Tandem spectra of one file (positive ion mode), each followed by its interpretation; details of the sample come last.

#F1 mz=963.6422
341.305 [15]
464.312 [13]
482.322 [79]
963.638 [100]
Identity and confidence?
The ion is C46H97N2O14P2+. Retention 2.6 min.
Annotated peaks: 341.305 C21H41O3+; 464.312 C23H47NO6P+; 963.638 C46H97N2O14P2+ (precursor)

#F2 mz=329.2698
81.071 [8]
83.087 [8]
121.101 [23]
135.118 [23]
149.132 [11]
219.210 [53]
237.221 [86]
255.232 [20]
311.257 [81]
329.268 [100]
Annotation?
The ion is C19H37O4+. Retention 2.0 min.
Annotated peaks: 83.087 C6H11+; 121.101 C9H13+; 135.118 C10H15+ (loss of C9H22O4); 149.132 C11H17+ (loss of C8H20O4); 219.210 C16H27+ (loss of C3H10O4); 237.221 C16H29O+ (loss of C3H8O3); 255.232 C16H31O2+ (loss of C3H6O2); 311.257 C19H35O3+ (loss of H2O); 329.268 C19H37O4+ (precursor)

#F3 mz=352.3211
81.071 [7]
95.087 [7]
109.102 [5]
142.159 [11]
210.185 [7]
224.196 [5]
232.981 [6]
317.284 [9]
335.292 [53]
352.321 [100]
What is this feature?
Ion C22H42NO2+, likely [M+H]+ of C22H41NO2; structure open. Retention 2.0 min.
Annotated peaks: 81.071 C6H9+; 109.102 C8H13+; 142.159 C9H20N+; 210.185 C13H24NO+ (loss of C9H18O); 317.284 C22H37O+ (loss of H2O + NH3); 335.292 C22H39O2+ (loss of NH3); 352.321 C22H42NO2+ (precursor)

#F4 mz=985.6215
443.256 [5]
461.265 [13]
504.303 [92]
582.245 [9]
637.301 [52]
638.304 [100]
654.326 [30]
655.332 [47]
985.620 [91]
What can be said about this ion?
The ion is C46H96N2NaO14P2+. Another ion of the same compound would help confirm this. Retention 2.6 min.

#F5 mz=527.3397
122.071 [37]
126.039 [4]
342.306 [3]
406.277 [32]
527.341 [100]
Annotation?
Ion C30H47N4O2S+, likely [M]+ of C30H47N4O2S; structure open. Retention 2.1 min.
Annotated peaks: 122.071 C6H8N3+; 527.341 C30H47N4O2S+ (precursor)
Possible structures for C30H47N4O2S [M]+ (probability): CCCCCC=CCC=CCCCCCCCC(=O)OCCc1sc[n+](Cc2cnc(C)nc2N)c1C (in silico) 13%; CCCCCC=CCC=CCCCCCCCC(=O)Nc1nc(C)ncc1C[n+]1csc(CCO)c1C (in silico) 6%; none of these 81%

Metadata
Species: Homo sapiens
Strain: HepG2
Method: positive mode QTOF
Material: cultured liver cells
Project: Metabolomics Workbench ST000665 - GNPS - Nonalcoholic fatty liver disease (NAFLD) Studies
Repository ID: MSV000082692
